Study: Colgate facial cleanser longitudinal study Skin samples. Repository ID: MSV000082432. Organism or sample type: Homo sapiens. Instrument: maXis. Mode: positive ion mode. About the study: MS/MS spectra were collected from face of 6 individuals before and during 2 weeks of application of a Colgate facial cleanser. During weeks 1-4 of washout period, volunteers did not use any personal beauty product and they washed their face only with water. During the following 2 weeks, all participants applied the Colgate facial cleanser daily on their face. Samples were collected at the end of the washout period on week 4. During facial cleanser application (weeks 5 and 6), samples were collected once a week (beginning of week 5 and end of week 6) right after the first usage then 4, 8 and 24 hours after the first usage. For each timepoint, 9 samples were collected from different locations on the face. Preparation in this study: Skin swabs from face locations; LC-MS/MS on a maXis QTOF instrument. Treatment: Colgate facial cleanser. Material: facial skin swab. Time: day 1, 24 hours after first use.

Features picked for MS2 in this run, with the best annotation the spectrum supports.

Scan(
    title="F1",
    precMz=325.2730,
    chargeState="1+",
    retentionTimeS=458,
    ions=[(95.086, 0.08, "C7H11+"), (99.081, 0.09, "C6H11O+"), (107.085, 0.08, "C8H11+"), (121.099, 0.06), (123.081, 0.07, "C8H11O+"), (125.103, 0.08), (137.133, 0.10, "C10H17+"), (155.139, 0.10), (161.131, 0.06), (165.123, 0.13), (183.135, 0.07), (233.224, 0.17), (241.217, 0.09, "C15H29O2+ (loss of C5H8O)"), (243.205, 0.07), (251.234, 0.11), (261.220, 0.10, "C18H29O+ (loss of C2H8O2)"), (277.249, 0.07), (279.232, 1.00, "C18H31O2+ (loss of C2H6O)"), (280.236, 0.24), (307.260, 0.10), (323.261, 0.12), (325.272, 0.59, "C20H37O3+ precursor")]
)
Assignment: The ion is C20H37O3+. (p = 0.98)

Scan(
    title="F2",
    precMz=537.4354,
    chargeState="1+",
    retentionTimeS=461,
    ions=[(89.060, 0.14), (97.101, 0.03, "C7H13+"), (113.135, 0.03), (117.092, 0.04, "C6H13O2+"), (133.086, 0.50), (134.086, 0.03), (177.112, 0.35), (178.119, 0.04), (195.121, 0.04, "C8H19O5+"), (211.240, 0.07, "C15H31+"), (221.138, 0.19), (239.153, 0.05), (255.272, 0.05), (283.172, 0.03), (299.294, 0.20, "C19H39O2+"), (300.300, 0.06), (309.192, 0.05, "C14H29O7+"), (327.201, 0.50, "C14H31O8+"), (328.203, 0.12), (343.323, 0.11, "C21H43O3+"), (535.357, 0.13), (537.437, 1.00, "C29H61O8+ precursor")]
)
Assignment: C29H61O8+; most likely C29H60O8 as [M+H]+. No structure assigned. (p = 0.96).
Ranked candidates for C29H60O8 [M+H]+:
CCCCCCCCCCCCCCCOCCOCCOCCOCCOCCOCCOCCO (0.29)
not listed (0.71)

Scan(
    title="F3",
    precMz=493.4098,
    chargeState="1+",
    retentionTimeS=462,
    ions=[(89.061, 0.22), (97.103, 0.03), (111.116, 0.05, "C8H15+"), (127.148, 0.03, "C9H19+"), (133.086, 0.45), (134.091, 0.03), (177.113, 0.39), (195.127, 0.04), (211.243, 0.08, "C15H31+"), (221.138, 0.06), (239.143, 0.04), (255.268, 0.07, "C17H35O+"), (265.165, 0.04, "C12H25O6+"), (283.176, 0.60, "C12H27O7+"), (284.171, 0.08), (299.298, 0.09), (300.285, 0.05), (343.321, 0.10, "C21H43O3+"), (405.363, 0.04), (491.342, 0.05), (493.411, 1.00, "C27H57O7+ precursor")]
)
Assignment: C27H57O7+; most likely C27H56O7 as [M+H]+. No structure assigned. Class: Organooxygen compounds. (p = 0.97).
Ranked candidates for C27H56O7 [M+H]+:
CCCCCCCCCCCCCCCOCCOCCOCCOCCOCCOCCO (0.45)
CC(C)CCCC(C)CCCC(C)CCOCCOCCOCCOCCOCCOCCO (0.04)
not listed (0.51)

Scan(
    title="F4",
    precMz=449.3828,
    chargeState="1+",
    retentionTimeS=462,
    ions=[(89.060, 0.15), (133.086, 0.28), (169.195, 0.03, "C12H25+"), (177.112, 0.18), (178.118, 0.03), (195.122, 0.03, "C8H19O5+"), (221.139, 0.05), (239.149, 0.68, "C10H23O6+"), (240.151, 0.09), (299.288, 0.10), (343.326, 0.07), (405.364, 0.04), (449.383, 1.00, "C25H53O6+ precursor")]
)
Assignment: The ion is C25H53O6+. (p = 0.99)

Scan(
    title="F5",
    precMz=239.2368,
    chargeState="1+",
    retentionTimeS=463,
    ions=[(81.069, 0.25, "C6H9+"), (85.102, 0.99, "C6H13+"), (95.086, 0.78, "C7H11+"), (109.101, 0.80, "C8H13+"), (209.189, 1.00, "C14H25O+ (loss of C2H6)")]
)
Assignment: The ion is C16H31O+. (p = 0.99)

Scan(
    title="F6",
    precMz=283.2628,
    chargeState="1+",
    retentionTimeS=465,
    ions=[(97.102, 0.10, "C7H13+"), (111.117, 0.08, "C8H15+"), (125.096, 0.14, "C8H13O+"), (139.113, 0.14, "C9H15O+"), (143.105, 0.08), (149.133, 0.10, "C11H17+"), (153.129, 0.08), (163.151, 0.16), (167.142, 0.14, "C11H19O+"), (171.137, 0.14, "C10H19O2+"), (177.165, 0.11), (181.158, 0.19, "C12H21O+"), (191.178, 0.10), (195.176, 0.08, "C13H23O+ (loss of C5H12O)"), (199.168, 0.09, "C12H23O2+ (loss of C6H12)"), (213.184, 0.10, "C13H25O2+ (loss of C5H10)"), (227.202, 0.08, "C14H27O2+ (loss of C4H8)"), (247.242, 0.65, "C18H31+ (loss of 2 H2O)"), (248.246, 0.16), (265.251, 1.00, "C18H33O+ (loss of H2O)"), (266.254, 0.22), (283.262, 0.50, "C18H35O2+ precursor")]
)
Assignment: The ion is C18H35O2+. (p = 1.00)

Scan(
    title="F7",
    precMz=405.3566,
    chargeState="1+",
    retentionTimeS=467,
    ions=[(85.100, 0.07), (86.104, 0.05), (97.103, 0.05), (107.069, 0.05, "C4H11O3+"), (108.075, 0.04), (113.134, 0.05, "C8H17+"), (133.087, 0.25), (137.063, 0.07), (151.089, 0.09), (171.141, 0.05), (177.110, 0.09), (191.183, 0.05), (195.122, 0.89, "C8H19O5+"), (196.126, 0.14), (211.243, 0.09, "C15H31+"), (271.170, 0.05), (283.268, 0.05), (315.145, 0.05), (325.268, 0.06), (361.317, 0.05), (403.283, 0.07), (405.356, 1.00, "C23H49O5+ precursor")]
)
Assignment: C23H49O5+; most likely C23H48O5 as [M+H]+. No structure assigned. (p = 0.90).
Ranked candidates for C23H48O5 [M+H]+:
2-[2-[2-(2-pentadecoxyethoxy)ethoxy]ethoxy]ethanol, CCCCCCCCCCCCCCCOCCOCCOCCOCCO (0.30)
2-[2-[2-(4-tridecoxybutoxy)ethoxy]ethoxy]ethanol, CCCCCCCCCCCCCOCCCCOCCOCCOCCO (0.04)
not listed (0.66)

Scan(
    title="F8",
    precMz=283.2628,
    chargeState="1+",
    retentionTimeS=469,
    ions=[(95.086, 0.08, "C7H11+"), (121.104, 0.08), (135.118, 0.09, "C10H15+"), (139.113, 0.08, "C9H15O+"), (143.106, 0.08, "C8H15O2+"), (149.133, 0.14, "C11H17+"), (153.128, 0.15, "C10H17O+"), (157.122, 0.12, "C9H17O2+"), (167.144, 0.13, "C11H19O+"), (171.139, 0.11, "C10H19O2+"), (177.165, 0.07), (181.160, 0.12, "C12H21O+"), (185.153, 0.13, "C11H21O2+ (loss of C7H14)"), (195.176, 0.09), (199.169, 0.10, "C12H23O2+ (loss of C6H12)"), (209.188, 0.09), (227.198, 0.08), (247.241, 0.45, "C18H31+ (loss of 2 H2O)"), (248.246, 0.12), (265.253, 1.00, "C18H33O+ (loss of H2O)"), (266.254, 0.24), (283.262, 0.35, "C18H35O2+ precursor")]
)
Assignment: The ion is C18H35O2+. (p = 1.00)

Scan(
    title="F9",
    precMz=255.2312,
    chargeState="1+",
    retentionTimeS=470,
    ions=[(81.071, 0.07, "C6H9+"), (83.086, 0.10, "C6H11+"), (93.071, 0.06), (95.084, 0.11), (97.101, 0.09, "C7H13+"), (109.102, 0.14, "C8H13+"), (121.104, 0.05), (125.095, 0.09), (135.117, 0.07, "C10H15+"), (137.135, 0.06), (149.131, 0.04), (185.157, 0.05), (186.168, 0.04), (191.178, 0.43, "C14H23+ (loss of C2H8O2)"), (192.188, 0.06), (194.985, 0.05), (199.170, 0.04, "C12H23O2+ (loss of C4H8)"), (205.195, 0.12, "C15H25+ (loss of CH6O2)"), (206.201, 0.05), (209.189, 0.46, "C14H25O+ (loss of C2H6O)"), (223.203, 0.16), (255.231, 1.00, "C16H31O2+ precursor")]
)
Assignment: The ion is C16H31O2+. (p = 1.00)

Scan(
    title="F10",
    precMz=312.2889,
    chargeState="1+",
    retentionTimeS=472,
    ions=[(81.070, 0.06, "C6H9+"), (83.088, 0.04), (95.087, 0.07), (97.101, 0.11, "C7H13+"), (123.125, 0.05), (235.242, 0.11, "C17H31+ (loss of C2H7NO2)"), (253.252, 0.13, "C17H33O+ (loss of C2H5NO)"), (254.255, 0.09), (271.263, 1.00, "C17H35O2+ (loss of C2H3N)"), (272.265, 0.16), (289.274, 0.20), (312.292, 0.06, "C19H38NO2+ precursor")]
)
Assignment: The ion is C19H38NO2+. (p = 0.97)

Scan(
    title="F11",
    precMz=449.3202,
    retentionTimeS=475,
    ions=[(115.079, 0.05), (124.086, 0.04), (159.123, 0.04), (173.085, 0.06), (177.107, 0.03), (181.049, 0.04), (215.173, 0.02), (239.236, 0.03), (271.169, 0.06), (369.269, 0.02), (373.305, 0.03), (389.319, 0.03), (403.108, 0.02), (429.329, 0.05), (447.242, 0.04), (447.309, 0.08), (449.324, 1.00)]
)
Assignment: Unassigned.

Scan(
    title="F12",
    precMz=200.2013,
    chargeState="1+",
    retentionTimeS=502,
    ions=[(88.075, 0.08, "C4H10NO+"), (130.123, 0.13, "C7H16NO+ (loss of C5H10)"), (183.144, 0.11), (200.201, 1.00, "C12H26NO+ precursor")]
)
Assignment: C12H26NO+; most likely C12H25NO as [M+H]+. No structure assigned. (p = 0.95).
Ranked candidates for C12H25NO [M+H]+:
Dodecanamide, CCCCCCCCCCCC(N)=O (0.30)
5-methyl-N-pentylhexanamide, CCCCCNC(=O)CCCC(C)C (0.12)
amylamine-C7:0, CCCCCCC(=O)NCCCCC (0.05)
N-octylbutanamide, CCCCCCCCNC(=O)CCC (0.04)
not listed (0.49)

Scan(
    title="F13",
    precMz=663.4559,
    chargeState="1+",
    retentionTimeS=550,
    ions=[(117.089, 0.05), (130.106, 0.05), (209.134, 0.05), (215.160, 0.05), (231.139, 0.05), (251.047, 0.05), (324.255, 0.05), (327.082, 0.16), (328.080, 0.08), (353.202, 0.06), (377.243, 0.06), (383.138, 0.23, "C22H24O4P+"), (439.202, 0.38, "C26H32O4P+"), (440.203, 0.10), (495.265, 0.52, "C30H40O4P+"), (496.271, 0.24), (551.327, 0.53, "C34H48O4P+"), (552.327, 0.12), (553.335, 0.07), (607.393, 0.23, "C38H56O4P+ (loss of C4H8)"), (608.389, 0.17), (663.455, 1.00, "C42H64O4P+ precursor")]
)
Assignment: [M+H]+ of C42H63O4P. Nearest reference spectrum Tris(2,4-di-tert-butylphenyl)phosphate, CC(C)(C)c1ccc(OP(=O)(Oc2ccc(C(C)(C)C)cc2C(C)(C)C)Oc2ccc(C(C)(C)C)cc2C(C)(C)C)c(C(C)(C)C)c1; the fit is partial, so an isomer is as likely.

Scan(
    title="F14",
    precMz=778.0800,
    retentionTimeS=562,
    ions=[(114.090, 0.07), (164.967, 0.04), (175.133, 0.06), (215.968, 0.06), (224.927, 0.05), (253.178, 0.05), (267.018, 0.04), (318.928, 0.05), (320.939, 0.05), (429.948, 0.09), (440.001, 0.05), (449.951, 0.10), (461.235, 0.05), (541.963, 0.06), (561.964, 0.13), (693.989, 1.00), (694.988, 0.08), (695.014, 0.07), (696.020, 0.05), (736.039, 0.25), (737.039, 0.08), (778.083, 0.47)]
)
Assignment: Unassigned.

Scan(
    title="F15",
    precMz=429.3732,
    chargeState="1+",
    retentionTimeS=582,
    ions=[(123.116, 0.05, "C9H15+"), (149.101, 0.09), (163.070, 0.05), (163.112, 0.14, "C11H15O+"), (164.083, 0.04), (165.091, 0.44, "C10H13O2+"), (166.095, 0.07), (171.082, 0.04), (177.091, 0.19, "C11H13O2+"), (187.108, 0.05), (191.105, 0.05), (201.133, 0.04), (203.160, 0.07), (205.123, 0.06, "C13H17O2+"), (219.139, 0.10, "C14H19O2+"), (233.154, 0.10, "C15H21O2+"), (240.179, 0.04), (289.205, 0.04), (341.199, 0.04), (360.303, 0.04), (414.346, 0.07), (429.371, 1.00, "C29H49O2+ precursor")]
)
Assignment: The ion is C29H49O2+. (p = 0.98)

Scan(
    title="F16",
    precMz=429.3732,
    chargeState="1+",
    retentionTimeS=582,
    ions=[(109.101, 0.03, "C8H13+"), (149.097, 0.03, "C10H13O+"), (159.110, 0.03), (163.110, 0.14), (164.079, 0.03), (165.091, 0.36, "C10H13O2+"), (166.096, 0.04), (173.107, 0.02), (177.089, 0.03), (191.106, 0.05, "C12H15O2+"), (194.207, 0.02), (199.225, 0.02), (203.117, 0.03), (223.085, 0.02), (261.193, 0.02), (303.235, 0.03), (370.176, 0.02), (377.244, 0.02), (381.301, 0.02), (386.219, 0.02), (427.299, 0.03), (429.372, 1.00, "C29H49O2+ precursor")]
)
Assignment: The ion is C29H49O2+. (p = 0.97)
